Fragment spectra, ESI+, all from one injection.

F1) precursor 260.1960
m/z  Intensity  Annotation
84.0812  51  C5H10N+ (C7H16N2O3 lost)
100.0759  67  C5H10NO+ (C7H16N2O2 lost)
144.1016  100  C7H14NO2+ (C5H12N2O lost)
171.1489  40  C9H19N2O+ (C3H7NO2 lost)
208.8111  8
260.1966  27  C12H26N3O3+ precursor
What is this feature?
Likely formula C12H25N3O3 ([M+H]+, ion C12H26N3O3+). Class: Carboxylic acids and derivatives. Confidence 0.99. Elutes at 15.0 min.
Candidates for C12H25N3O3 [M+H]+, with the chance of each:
CC(=O)NCCCNCCCCNCCC(=O)O (in silico): 0.22
not listed: 0.78

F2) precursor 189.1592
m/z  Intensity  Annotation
60.0563  4
60.0814  24  C3H10N+ (C6H11NO2 lost)
67.0548  1
84.0812  100  C5H10N+ (C4H11NO2 lost)
85.0654  2
86.0968  4
126.1025  4
130.0862  67  C6H12NO2+ (C3H9N lost)
144.1129  41
144.1377  3
172.1076  11
189.1595  32  C9H21N2O2+ precursor
Identity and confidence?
The ion is C9H21N2O2+. Confidence 1.00. Elutes at 14.7 min.

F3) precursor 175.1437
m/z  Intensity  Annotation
60.0563  20
67.0547  1
70.0657  38  C4H8N+ (C4H11NO2 lost)
72.0813  2
84.0812  100  C5H10N+ (C3H9NO2 lost)
85.0653  2
86.0970  1
112.0869  3
116.0707  23  C5H10NO2+ (C3H9N lost)
130.0863  64  C6H12NO2+ (C2H7N lost)
130.0973  9
130.1225  15  C7H16NO+ (CH3NO lost)
157.1087  1
158.0924  7
158.1163  3
175.1441  39  C8H19N2O2+ precursor
What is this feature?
The ion is C8H19N2O2+. Confidence 1.00. Elutes at 15.7 min.

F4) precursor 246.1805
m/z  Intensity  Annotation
58.0658  11  C3H8N+ (C8H16N2O3 lost)
60.0813  2
73.0334  1
82.0653  1
84.0810  3
100.0759  72  C5H10NO+ (C6H14N2O2 lost)
117.1023  19  C5H13N2O+ (C6H11NO2 lost)
118.0862  7  C5H12NO2+ (C6H12N2O lost)
169.0959  2
228.1689  1
246.1805  100  C11H24N3O3+ precursor
Annotation?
Likely formula C11H24N3O3 ([M]+, ion C11H24N3O3+). Confidence 0.71. Elutes at 16.0 min.
Candidates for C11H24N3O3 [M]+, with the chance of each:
C[N+](C)(C)CC(=O)NCCCCC(N)C(=O)O: 0.22
C[N+](C)(C)CC(=O)NC(CCCCN)C(=O)O (in silico): 0.12
not listed: 0.66

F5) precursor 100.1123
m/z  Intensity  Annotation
55.0549  47  C4H7+ (C2H7N lost)
56.0500  17  C3H6N+ (C3H8 lost)
56.9655  11
68.9375  9
80.0780  6
82.0655  17
83.0244  11
83.0497  8
83.0609  9
83.0860  100  C6H11+ (NH3 lost)
100.1124  18  C6H14N+ precursor
Annotation?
Likely formula C6H13N ([M+H]+, ion C6H14N+). Confidence 0.90. Elutes at 15.1 min.
Candidates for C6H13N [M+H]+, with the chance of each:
Cyclohexylamine, NC1CCCCC1: 0.23
3-methylpent-4-en-2-amine, C=CC(C)C(C)N: 0.04
not listed: 0.73

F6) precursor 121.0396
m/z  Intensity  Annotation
66.0345  3
93.0451  85  C5H5N2+ (CO lost)
121.0397  100  C6H5N2O+ precursor
Best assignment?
The ion is C6H5N2O+. Confidence 1.00. Elutes at 15.3 min.
Candidates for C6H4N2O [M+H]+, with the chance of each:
2-formylpyrrole-1-carbonitrile, N#Cn1cccc1C=O: 0.04
pyrrolo[1,2-a]imidazol-5-one, O=C1C=Cc2nccn21: 0.04
5-formyl-1H-pyrrole-2-carbonitrile, N#Cc1ccc(C=O)[nH]1: 0.04
not listed: 0.88

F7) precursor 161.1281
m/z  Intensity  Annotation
84.0812  100  C5H10N+ (C2H7NO2 lost)
85.0653  1  C5H9O+ (C2H8N2O lost)
98.0967  7  C6H12N+ (CH5NO2 lost)
116.1071  3  C6H14NO+ (CH3NO lost)
130.0861  42  C6H12NO2+ (CH5N lost)
144.1011  2  C7H14NO2+ (NH3 lost)
161.1282  11  C7H17N2O2+ precursor
What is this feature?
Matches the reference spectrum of N-Methyllysine. Formula C7H16N2O2, ion [M+H]+, structure CNCCCCC(N)C(=O)O. Elutes at 15.9 min.

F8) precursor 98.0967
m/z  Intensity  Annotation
57.0454  6
68.0500  1
70.0657  33  C4H8N+ (C2H4 lost)
71.0605  1
81.0451  8
93.9733  1
96.0747  1
96.0813  1
98.0967  100  C6H12N+ precursor
What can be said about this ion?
The ion is C6H12N+. Confidence 0.90. Elutes at 15.4 min.

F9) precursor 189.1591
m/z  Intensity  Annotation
60.0562  2
60.0814  28  C3H10N+ (C6H11NO2 lost)
67.0546  1
84.0812  100  C5H10N+ (C4H11NO2 lost)
86.0968  2
126.1026  2
130.0861  67  C6H12NO2+ (C3H9N lost)
144.1128  20
144.1380  3
172.1078  5
189.1598  34  C9H21N2O2+ precursor
What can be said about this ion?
The ion is C9H21N2O2+. Class: Carboxylic acids and derivatives. Confidence 1.00. Elutes at 15.0 min.

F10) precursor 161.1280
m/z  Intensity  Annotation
84.0812  100  C5H10N+ (C2H7NO2 lost)
85.0652  1  C5H9O+ (C2H8N2O lost)
98.0967  7  C6H12N+ (CH5NO2 lost)
116.1071  3  C6H14NO+ (CH3NO lost)
130.0861  41  C6H12NO2+ (CH5N lost)
144.1016  2  C7H14NO2+ (NH3 lost)
161.1282  10  C7H17N2O2+ precursor
Which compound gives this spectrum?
Putatively N-Methyllysine (C7H16N2O2, [M+H]+): CNCCCCC(N)C(=O)O Regioisomers cannot be ruled out by MS2. Elutes at 15.5 min.

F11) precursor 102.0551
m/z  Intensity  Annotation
56.0502  25  C3H6N+ (CH2O2 lost)
60.0450  79  C2H6NO+ (C2H2O lost)
63.0897  4
74.0607  7  C3H8NO+ (CO lost)
102.0552  100  C4H8NO2+ precursor
Identity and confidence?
The ion is C4H8NO2+. Confidence 0.92. Elutes at 15.6 min.

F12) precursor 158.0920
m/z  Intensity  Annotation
58.0657  8  C3H8N+ (C3H4N2O2 lost)
70.0657  34  C4H8N+ (C2H4N2O2 lost)
71.0498  1
74.9969  1
85.0764  1
93.8804  1
98.0604  1
98.9759  1
102.0916  1
112.0871  39  C5H10N3+ (CH2O2 lost)
113.0706  1
115.0866  2
116.0708  14  C5H10NO2+ (CH2N2 lost)
116.9856  1
123.0884  1
123.1169  2
134.9960  1
141.0656  3  C6H9N2O2+ (NH3 lost)
158.0923  100  C6H12N3O2+ precursor
Which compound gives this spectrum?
The ion is C6H12N3O2+. Confidence 1.00. Elutes at 14.4 min.

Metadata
Organism or sample type: Homo sapiens
Mass spectrometer: Q-Exactive HF
Time: before training
Treatment: before mindfulness training (control)
Dataset: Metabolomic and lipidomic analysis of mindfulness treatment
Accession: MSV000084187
